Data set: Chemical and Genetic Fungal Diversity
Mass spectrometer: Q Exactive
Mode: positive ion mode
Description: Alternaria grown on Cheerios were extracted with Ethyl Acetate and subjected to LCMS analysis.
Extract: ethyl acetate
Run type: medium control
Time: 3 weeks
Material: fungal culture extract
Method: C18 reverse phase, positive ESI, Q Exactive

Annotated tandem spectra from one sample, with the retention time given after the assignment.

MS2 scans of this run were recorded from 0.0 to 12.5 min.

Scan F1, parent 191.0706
strong (>30%): 191.070 [C11H11O3+ (precursor)]
medium (5-30%): 135.081 [C9H11O+] 174.055 149.096
weak (<5%): 107.049 [C7H7O+] 167.977 121.065 [C8H9O+] 139.982 151.039 [C8H7O3+] 149.024 [C8H5O3+] 168.025 116.966 128.020 135.117 150.054
Scan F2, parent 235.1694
strong (>30%): 235.169 [C15H23O2+ (precursor)]
medium (5-30%): 179.107 [C11H15O2+] 57.070 [C4H9+] 217.086
weak (<5%): 189.091 175.076 191.070 161.096 [C11H13O+] 185.060 195.065 174.068 180.110 218.089 123.044 [C7H7O2+]
Scan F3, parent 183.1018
strong (>30%): 183.102 [C10H15O3+ (precursor)]
medium (5-30%): 139.075 [C8H11O2+] 125.060 [C7H9O2+] 123.044 [C7H7O2+] 165.091 [C10H13O2+] 111.044 [C6H7O2+] 167.070 [C9H11O3+] 113.964 166.086
weak (<5%): 131.974 123.080 [C8H11O+] 159.969 55.055 [C4H7+] 142.050 95.086 [C7H11+] 137.096 [C9H13O+] 97.065 [C6H9O+] 119.086 [C9H11+] 83.049 [C5H7O+] 142.086 141.959 93.070 [C7H9+]
Scan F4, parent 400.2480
strong (>30%): 201.164 [C15H21+] 200.092 [C9H14NO4+] 382.275 196.097 [C10H14NO3+] 156.102 [C8H14NO2+] 145.101 [C11H13+]
medium (5-30%): 400.246 [C24H34NO4+ (precursor)] 107.086 [C8H11+] 105.070 [C8H9+] 187.148 [C14H19+] 178.086 [C10H12NO2+] 95.086 [C7H11+] 168.102 [C9H14NO2+] 182.117 [C10H16NO2+] 119.086 [C9H11+] 382.236 214.108 [C10H16NO4+] 159.117 [C12H15+] 203.179 [C15H23+] 149.133 [C11H17+] 109.101 [C8H13+] 188.055
Scan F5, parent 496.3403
strong (>30%): 184.074 [C5H15NO4P+] 104.107 [C5H14NO+]
medium (5-30%): 86.096 [C5H12N+] 496.339 [C24H51NO7P+ (precursor)] 125.000 [C2H6O4P+]
weak (<5%): 60.081
Scan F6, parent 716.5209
strong (>30%): 306.279 [C20H36NO+]
medium (5-30%): 313.274 [C19H37O3+] 282.279 [C18H36NO+] 307.282
Scan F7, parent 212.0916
strong (>30%): 57.070 [C4H9+] 170.081 [C8H12NO3+]
medium (5-30%): 170.118 85.065 [C5H9O+] 212.092 [C10H14NO4+ (precursor)] 170.096 140.034 [C6H6NO3+] 128.034 [C5H6NO3+] 156.066 [C7H10NO3+] 194.081 [C10H12NO3+] 70.065 [C4H8N+] 155.053
weak (<5%): 152.071 [C8H10NO2+] 88.076 [C4H10NO+] 195.064 172.096 171.121
Scan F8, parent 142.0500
strong (>30%): 142.050 [C6H8NO3+ (precursor)] 125.023 [C6H5O3+]
medium (5-30%): 100.039 [C4H6NO2+] 97.028 [C5H5O2+] 120.024 115.039 [C5H7O3+] 97.065 114.115 79.018 [C5H3O+] 72.081 124.040 [C6H6NO2+] 100.112 96.045 [C5H6NO+] 84.081 97.101 70.065 [C4H8N+] 55.018 [C3H3O+] 125.060 88.023 83.086 95.086 81.070
Scan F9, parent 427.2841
strong (>30%): 367.263 [C25H35O2+] 349.253 [C25H33O+] 214.107 161.133 [C12H17+] 213.127 [C15H17O+]
medium (5-30%): 95.086 [C7H11+] 368.266 168.102 410.268 135.117 [C10H15+] 107.086 [C8H11+] 321.260 350.255 109.101 [C8H13+] 119.086 [C9H11+] 427.283 [C27H39O4+ (precursor)] 81.070 [C6H9+] 147.117 [C11H15+] 189.127 [C13H17O+] 182.118 170.117 145.101 [C11H13+]
Scan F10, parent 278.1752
strong (>30%): 278.175 [C16H24NO3+ (precursor)]
medium (5-30%): 140.034 [C6H6NO3+] 81.070 [C6H9+] 95.086 [C7H11+] 149.024 [C8H5O3+] 154.050 [C7H8NO3+] 109.101 [C8H13+] 67.054 [C5H7+]
weak (<5%): 219.057 208.097 [C11H14NO3+] 97.101 [C7H13+] 107.086 [C8H11+] 123.117 [C9H15+] 163.148 [C12H19+] 93.070 [C7H9+] 182.081 [C9H12NO3+] 135.117 [C10H15+] 69.070 [C5H9+] 121.101 [C9H13+] 147.117 [C11H15+] 71.086 [C5H11+] 119.086 [C9H11+]
Scan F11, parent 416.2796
strong (>30%): 398.270 [C25H36NO3+] 200.092 [C9H14NO4+] 58.066 [C3H8N+] 134.097 [C9H12N+] 156.102 [C8H14NO2+]
medium (5-30%): 312.172 [C20H24O3+•] 214.108 [C10H16NO4+] 380.260 [C25H34NO2+] 399.274 168.102 [C9H14NO2+] 119.086 [C9H11+] 143.082 171.149 256.181 416.281 [C25H38NO4+ (precursor)] 344.222 [C21H30NO3+] 313.174 163.148 [C12H19+] 161.133 [C12H17+] 238.155 304.165 182.118 [C10H16NO2+]
Scan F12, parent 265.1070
strong (>30%): 265.107 [C14H17O5+ (precursor)] 168.078 [C9H12O3+•] 99.044 [C5H7O2+] 139.039 [C7H7O3+] 203.107 [C13H15O2+] 95.086 [C7H11+] 81.070 [C6H9+]
medium (5-30%): 109.101 [C8H13+] 69.070 [C5H9+] 121.101 [C9H13+] 93.070 [C7H9+] 67.055 [C5H7+] 247.096 [C14H15O4+] 97.101 [C7H13+] 135.117 [C10H15+] 107.086 [C8H11+] 234.149 219.174 83.049 [C5H7O+] 70.065 57.070 [C4H9+] 191.108 [C12H15O2+]
Scan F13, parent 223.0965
strong (>30%): 183.102 159.969 205.086 [C12H13O3+] 113.964 141.959 149.060 [C9H9O2+] 223.096 [C12H15O4+ (precursor)] 181.086 [C10H13O3+] 182.985
medium (5-30%): 200.973 131.974 187.076 [C12H11O2+] 58.065 119.049 [C8H7O+] 178.123 155.975 149.024 [C8H5O3+] 111.044 [C6H7O2+] 135.044 [C8H7O2+] 145.065 [C10H9O+] 177.956 182.117
Scan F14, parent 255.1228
strong (>30%): 227.128 [C12H19O4+]
medium (5-30%): 255.122 [C13H19O5+ (precursor)] 171.065 [C8H11O4+] 57.070 [C4H9+] 153.055 [C8H9O3+] 199.060 [C9H11O5+] 228.131 70.065 214.107 139.039 [C7H7O3+]
weak (<5%): 95.086 [C7H11+] 126.091 121.101 [C9H13+] 109.101 [C8H13+] 172.097 214.048 209.117 71.086 135.117 163.112 198.113 83.086
Scan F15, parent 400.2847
strong (>30%): 201.164 [C15H21+] 200.092 400.285 [C25H38NO3+ (precursor)] 382.275 [C25H36NO2+] 156.102 [C8H14NO2+] 145.101 [C11H13+] 196.097 [C10H14NO3+]
medium (5-30%): 187.148 [C14H19+] 107.085 [C8H11+] 105.070 [C8H9+] 168.102 [C9H14NO2+] 119.086 [C9H11+] 182.118 [C10H16NO2+] 178.086 [C10H12NO2+] 149.132 [C11H17+] 159.117 [C12H15+] 163.148 [C12H19+] 203.179 [C15H23+] 95.086 [C7H11+] 214.107 81.070 [C6H9+] 219.211 [C16H27+]
Scan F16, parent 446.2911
strong (>30%): 214.107 [C10H16NO4+] 161.133 [C12H17+] 428.280 [C26H38NO4+]
medium (5-30%): 410.270 [C26H36NO3+] 105.070 [C8H9+] 168.101 [C9H14NO2+] 170.118 [C9H16NO2+] 356.221 [C22H30NO3+] 119.086 [C9H11+] 215.110 196.097 [C10H14NO3+] 189.127 [C13H17O+] 182.118 [C10H16NO2+] 261.185 [C17H25O2+] 212.091 [C10H14NO4+] 411.273 215.180 [C16H23+] 138.019 [C6H4NO3+] 429.284 186.113 [C9H16NO3+] 392.260 233.189 [C16H25O+]
Scan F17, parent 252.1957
strong (>30%): 126.091 [C7H12NO+] 252.196 [C15H26NO2+ (precursor)]
medium (5-30%): 70.065 [C4H8N+] 212.128 96.044 [C5H6NO+] 234.185 [C15H24NO+] 211.145 109.101 [C8H13+] 81.070 [C6H9+] 95.086 [C7H11+] 197.117 234.084 57.070 [C4H9+]
weak (<5%): 170.081 235.097 121.101 [C9H13+] 59.049 86.096 67.054 93.070 127.112 147.117

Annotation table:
F1 (191.0706): Composition C11H11O3+; not identified further. May be an in-source fragment. Retention time: 5.5 min.
F2 (235.1694): Likely formula C15H22O2 ([M+H]+, ion C15H23O2+). Retention time: 6.4 min.
Possible structures for C15H22O2 [M+H]+ (probability): 3,5-Ditert-butyl-4-hydroxybenzaldehyde, CC(C)(C)c1cc(C=O)cc(C(C)(C)C)c1O 38%; 3,5-Di-tert-butylsalicylaldehyde, CC(C)(C)c1cc(C=O)c(O)c(C(C)(C)C)c1 19%; 3,5-Di-tert-butylbenzoic acid, CC(C)(C)c1cc(C(=O)O)cc(C(C)(C)C)c1 4%; something else 39%
F3 (183.1018): Composition C10H15O3+; not identified further. Retention time: 4.3 min.
F4 (400.2480): Likely formula C24H33NO4 ([M+H]+, ion C24H34NO4+). Retention time: 6.7 min.
Possible structures for C24H33NO4 [M+H]+ (probability): CC=CC=CC1C=CC2CC(C)CCC2C1(C)C(=O)C1C(=O)NC(C(C)O)C1=O 17%; CC=CC=CC1C=CC2CC(C)CCC2C1(C)C(=O)C1=C(O)C(CO)N(C)C1=O (in silico) 7%; something else 76%
F5 (496.3403): LPC 16:0, C24H50NO7P, [M+H]+; lysophosphatidylcholine by its class-specific fragments. The spectrum gives chain length, not branching or attachment site. Retention time: 6.5 min.
F6 (716.5209): Composition C39H75NO8P+; not identified further. Class: Glycerophospholipids. Retention time: 7.4 min.
F7 (212.0916): Composition C10H14NO4+; not identified further. Retention time: 7.4 min.
F8 (142.0500): Composition C6H8NO3+; not identified further. Retention time: 4.6 min.
F9 (427.2841): Composition C27H39O4+; not identified further. Retention time: 6.2 min.
F10 (278.1752): Likely formula C16H23NO3 ([M+H]+, ion C16H24NO3+). Retention time: 5.3 min.
Possible structures for C16H23NO3 [M+H]+ (probability): Cordypyridone B, C=CC1(C)CC(C)CC(C)C1c1c(O)ccn(O)c1=O 18%; CC1CC(C)C2c3c(ccn(O)c3=O)OC(C)C2(C)C1 8%; Asperpyridone A, COn1ccc2c(c1=O)C1C(C)CC(C)CC1C(C)O2 4%; Hypocrellutin A, CC1CC(C)C2c3c(ccn(O)c3=O)OC(C)(C1)C2C 4%; Methyl pyridoxatin, C=CC1CC(C)CC(C)C1c1c(O)ccn(OC)c1=O 3%; something else 63%
F11 (416.2796): Likely formula C25H37NO4 ([M+H]+, ion C25H38NO4+). Retention time: 5.0 min.
Possible structures for C25H37NO4 [M+H]+ (probability): CC1CC(C)C2C(C=CC(C3(C)OC3C)C2C(=O)C2=C(O)C(C(C)C)N(C)C2=O)C1 27%; something else 73%
F12 (265.1070): Formula only (level 4): ion C14H17O5+; adduct uncertain. Retention time: 5.3 min.
F13 (223.0965): Likely formula C12H14O4 ([M+H]+, ion C12H15O4+). Retention time: 5.1 min.
F14 (255.1228): Ion formula probably C13H19O5+. Retention time: 4.0 min.
F15 (400.2847): Likely formula C25H37NO3 ([M+H]+, ion C25H38NO3+). Retention time: 7.0 min.
Possible structures for C25H37NO3 [M+H]+ (probability): CC=C(C)C1C(C)=CC2CCCC(C)C2C1C(=O)C1=C(O)C(C(C)C)N(C)C1=O 30%; CC=C(C)C1C(C)=CC2CCCC(C)C2C1C(O)=C1C(=O)NC(C(C)CC)C1=O (in silico) 4%; something else 66%
F16 (446.2911): Likely formula C26H39NO5 ([M+H]+, ion C26H40NO5+). Retention time: 6.7 min.
F17 (252.1957): Composition C15H26NO2+; not identified further. Retention time: 5.9 min.
